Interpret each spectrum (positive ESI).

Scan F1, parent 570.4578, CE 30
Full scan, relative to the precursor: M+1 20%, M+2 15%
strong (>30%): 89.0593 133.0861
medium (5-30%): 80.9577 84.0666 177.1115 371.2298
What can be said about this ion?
Likely formula C29H60O9 ([M+NH4]+, ion C29H64NO9+). Class: Organooxygen compounds. It comes off at 703 s.
Assigned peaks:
  89.0593 = C4H9O2+
  133.0861 = C6H13O3+
  177.1115 = C8H17O4+
Ranked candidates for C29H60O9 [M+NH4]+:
  26% CCCCCCCCCCCC(C)OCCOCCOCCOCCOCCOCCOCCOCCO
  14% CCCCCCCCCCCCCOCCOCCOCCOCCOCCOCCOCCOCCO
  4% CCCCCCCCCCC(CC)OCCOCCOCCOCCOCCOCCOCCOCCO (in silico)
  3% CCCCCCC(CCCCCC)OCCOCCOCCOCCOCCOCCOCCOCCO (in silico)
  53% something else

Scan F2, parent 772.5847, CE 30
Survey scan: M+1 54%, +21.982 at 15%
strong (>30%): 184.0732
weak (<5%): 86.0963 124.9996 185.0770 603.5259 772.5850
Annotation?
The ion is C43H83NO8P+. Class: Glycerophospholipids. It comes off at 702 s.
Assigned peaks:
  184.0732 = C5H15NO4P+
  772.5850 = C43H83NO8P+ (precursor)

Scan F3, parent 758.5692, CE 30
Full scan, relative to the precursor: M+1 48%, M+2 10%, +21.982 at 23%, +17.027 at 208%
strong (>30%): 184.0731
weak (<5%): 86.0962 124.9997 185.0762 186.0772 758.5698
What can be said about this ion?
PC 34:2, C42H80NO8P, [M+H]+; phosphatidylcholine by its class-specific fragments. It comes off at 710 s.
Assigned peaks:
  184.0731 = C5H15NO4P+
  758.5698 = C42H81NO8P+ (precursor)

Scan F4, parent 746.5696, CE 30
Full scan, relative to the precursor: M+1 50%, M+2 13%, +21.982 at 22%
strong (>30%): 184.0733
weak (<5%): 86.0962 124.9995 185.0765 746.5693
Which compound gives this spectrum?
Likely formula C41H80NO8P ([M+H]+, ion C41H81NO8P+). Class: Glycerophospholipids. It comes off at 702 s.
Assigned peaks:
  184.0733 = C5H15NO4P+
  746.5693 = C41H81NO8P+ (precursor)

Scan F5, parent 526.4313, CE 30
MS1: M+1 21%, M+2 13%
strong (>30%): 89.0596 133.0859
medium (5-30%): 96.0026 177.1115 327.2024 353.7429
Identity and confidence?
Likely formula C27H56O8 ([M+NH4]+, ion C27H60NO8+). Class: Organooxygen compounds. It comes off at 706 s.
Ranked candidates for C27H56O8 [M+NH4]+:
  19% CCCCCCCCCCCCCOCCOCCOCCOCCOCCOCCOCCO
  10% CCCCCCCCCCCC(C)OCCOCCOCCOCCOCCOCCOCCO (in silico)
  71% something else

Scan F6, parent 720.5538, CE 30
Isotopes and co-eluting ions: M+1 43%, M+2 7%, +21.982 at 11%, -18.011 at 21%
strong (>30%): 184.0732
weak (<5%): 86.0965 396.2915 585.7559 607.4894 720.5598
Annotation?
[M+H]+ of PC 31:0, C39H78NO8P (rule-based lipid annotation). It comes off at 707 s.
Assigned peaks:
  184.0732 = C5H15NO4P+
  720.5598 = C39H79NO8P+ (precursor)

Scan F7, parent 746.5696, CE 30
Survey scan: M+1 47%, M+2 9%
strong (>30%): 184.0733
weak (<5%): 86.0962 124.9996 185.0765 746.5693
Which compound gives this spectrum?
[M+H]+ of PC 33:1, C41H80NO8P. It comes off at 708 s.
Assigned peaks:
  184.0733 = C5H15NO4P+
  746.5693 = C41H81NO8P+ (precursor)

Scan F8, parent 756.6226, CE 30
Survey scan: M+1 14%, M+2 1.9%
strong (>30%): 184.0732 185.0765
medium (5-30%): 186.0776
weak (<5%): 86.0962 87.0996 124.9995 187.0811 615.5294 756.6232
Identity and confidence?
Unknown. It comes off at 710 s.

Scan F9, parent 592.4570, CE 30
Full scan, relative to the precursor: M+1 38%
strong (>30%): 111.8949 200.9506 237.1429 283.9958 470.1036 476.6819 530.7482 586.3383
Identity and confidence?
Not annotated. It comes off at 706 s.

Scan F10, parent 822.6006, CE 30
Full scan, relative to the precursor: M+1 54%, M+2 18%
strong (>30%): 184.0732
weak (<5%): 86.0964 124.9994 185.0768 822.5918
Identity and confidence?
Tentative composition C47H85NO8P+. It comes off at 705 s.
Assigned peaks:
  184.0732 = C5H15NO4P+
  822.5918 = C47H85NO8P+ (precursor)

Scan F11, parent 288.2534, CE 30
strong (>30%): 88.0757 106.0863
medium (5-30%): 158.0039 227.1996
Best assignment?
[M+H]+ of C16H33NO3: Lauryl diethanolamide, CCCCCCCCCCCC(=O)N(CCO)CCO, or an isomer much like it. Class: Fatty Acyls. It comes off at 709 s.
Assigned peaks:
  88.0757 = C4H10NO+
  106.0863 = C4H12NO2+
  227.1996 = C14H27O2+ loss of C2H7NO
Ranked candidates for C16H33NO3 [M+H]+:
  16% Lauryl diethanolamide, CCCCCCCCCCCC(=O)N(CCO)CCO
  84% something else

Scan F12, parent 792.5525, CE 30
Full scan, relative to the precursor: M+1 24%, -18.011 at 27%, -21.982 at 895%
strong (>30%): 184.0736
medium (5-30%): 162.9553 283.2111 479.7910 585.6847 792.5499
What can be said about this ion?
The ion is C43H80NNaO8P+. Class: Glycerophospholipids. Another ion of the same compound would help confirm this. It comes off at 706 s.

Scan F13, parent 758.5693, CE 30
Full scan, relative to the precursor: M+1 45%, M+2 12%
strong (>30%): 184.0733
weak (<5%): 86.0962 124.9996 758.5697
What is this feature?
[M+H]+ of PC 34:2, C42H80NO8P. It comes off at 704 s.
Assigned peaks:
  184.0733 = C5H15NO4P+
  758.5697 = C42H81NO8P+ (precursor)

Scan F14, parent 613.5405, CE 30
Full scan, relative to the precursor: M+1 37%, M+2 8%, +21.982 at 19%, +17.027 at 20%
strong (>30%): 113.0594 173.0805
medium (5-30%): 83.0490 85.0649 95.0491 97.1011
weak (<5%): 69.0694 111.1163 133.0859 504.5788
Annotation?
Likely formula C37H72O6 ([M+H]+, ion C37H73O6+). It comes off at 704 s.
Assigned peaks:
  83.0490 = C5H7O+
  85.0649 = C5H9O+
  95.0491 = C6H7O+
  97.1011 = C7H13+
  113.0594 = C6H9O2+
  173.0805 = C8H13O4+
Ranked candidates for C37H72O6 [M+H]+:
  10% CC(=O)OC1CC(O)C(OC(C)CCCCCCCCCCCCCCCCCCCCCCCCCC(C)O)OC1C (in silico)
  90% something else

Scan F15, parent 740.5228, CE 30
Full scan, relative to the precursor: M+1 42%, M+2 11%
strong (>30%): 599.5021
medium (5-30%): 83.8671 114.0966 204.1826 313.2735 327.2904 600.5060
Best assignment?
Lipid: PE 36:4 (C41H74NO8P, [M+H]+). It comes off at 707 s.
Assigned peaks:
  313.2735 = C19H37O3+
  599.5021 = C39H67O4+

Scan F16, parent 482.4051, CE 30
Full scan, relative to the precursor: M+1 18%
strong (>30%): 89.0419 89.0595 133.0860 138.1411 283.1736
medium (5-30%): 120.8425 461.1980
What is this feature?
Likely formula C25H52O7 ([M+NH4]+, ion C25H56NO7+). Class: Organooxygen compounds. It comes off at 705 s.
Assigned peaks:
  283.1736 = C12H27O7+
Ranked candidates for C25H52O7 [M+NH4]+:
  30% CCCCCCCCCCCCCOCCOCCOCCOCCOCCOCCO
  4% CCCCCCCCCCCC(C)OCCOCCOCCOCCOCCOCCO (in silico)
  3% CC(C)CCCCCCCCCCOCCOCCOCCOCCOCCOCCO
  63% something else

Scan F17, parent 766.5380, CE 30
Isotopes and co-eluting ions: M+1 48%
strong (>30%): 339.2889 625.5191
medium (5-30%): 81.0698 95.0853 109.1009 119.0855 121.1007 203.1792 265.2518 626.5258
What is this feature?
phosphatidylethanolamine; PE 38:5; C43H76NO8P; [M+H]+. It comes off at 707 s.
Assigned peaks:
  81.0698 = C6H9+
  95.0853 = C7H11+
  109.1009 = C8H13+
  119.0855 = C9H11+
  121.1007 = C9H13+
  203.1792 = C15H23+
  265.2518 = C18H33O+
  339.2889 = C21H39O3+
  625.5191 = C41H69O4+
  626.5258 = C37H73NO4P+

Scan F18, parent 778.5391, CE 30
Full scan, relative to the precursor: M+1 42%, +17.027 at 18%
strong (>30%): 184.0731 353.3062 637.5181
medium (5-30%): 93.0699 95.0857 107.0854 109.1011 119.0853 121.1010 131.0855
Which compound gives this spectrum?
The ion is C44H77NO8P+. Class: Glycerophospholipids. It comes off at 702 s.
Assigned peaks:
  93.0699 = C7H9+
  95.0857 = C7H11+
  107.0854 = C8H11+
  109.1011 = C8H13+
  119.0853 = C9H11+
  121.1010 = C9H13+
  131.0855 = C10H11+
  184.0731 = C5H15NO4P+
  353.3062 = C25H39N+•
  637.5181 = C42H69O4+

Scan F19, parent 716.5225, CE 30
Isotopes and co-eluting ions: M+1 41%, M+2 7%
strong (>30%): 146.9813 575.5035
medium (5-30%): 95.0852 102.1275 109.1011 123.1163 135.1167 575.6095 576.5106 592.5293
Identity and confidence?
[M+H]+ of PE 34:2, C39H74NO8P. It comes off at 707 s.
Assigned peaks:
  95.0852 = C7H11+
  102.1275 = C6H16N+
  109.1011 = C8H13+
  123.1163 = C9H15+
  135.1167 = C10H15+
  575.5035 = C37H67O4+
  576.5106 = C33H71NO4P+
  592.5293 = C37H70NO4+

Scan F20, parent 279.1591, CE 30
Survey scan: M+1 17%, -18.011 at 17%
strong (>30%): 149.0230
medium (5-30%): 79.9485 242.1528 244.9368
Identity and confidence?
The ion is C16H23O4+. Class: Benzene and substituted derivatives. It comes off at 707 s.
Assigned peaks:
  149.0230 = C8H5O3+
Ranked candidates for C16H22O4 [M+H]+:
  26% Dibutyl phthalate, CCCCOC(=O)c1ccccc1C(=O)OCCCC
  4% Diisobutyl phthalate, CC(C)COC(=O)c1ccccc1C(=O)OCC(C)C
  4% Octyl hydrogen phthalate, CCCCCCCCOC(=O)c1ccccc1C(=O)O
  66% something else

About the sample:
Organism or sample type: Caenorhabditis elegans
MS platform: Thermo Orbitrap ID-X Tribrid
This injection: medium: NGM plates with OP50, 51 mM NaCl; method: positive mode lipidomics, C18; material: whole worms (day 1 adults); time: day 1 adult; genotype: osm-8(dr170) ptr-23(dr180) double mutant; sample source: C.Elegans tissue
Study: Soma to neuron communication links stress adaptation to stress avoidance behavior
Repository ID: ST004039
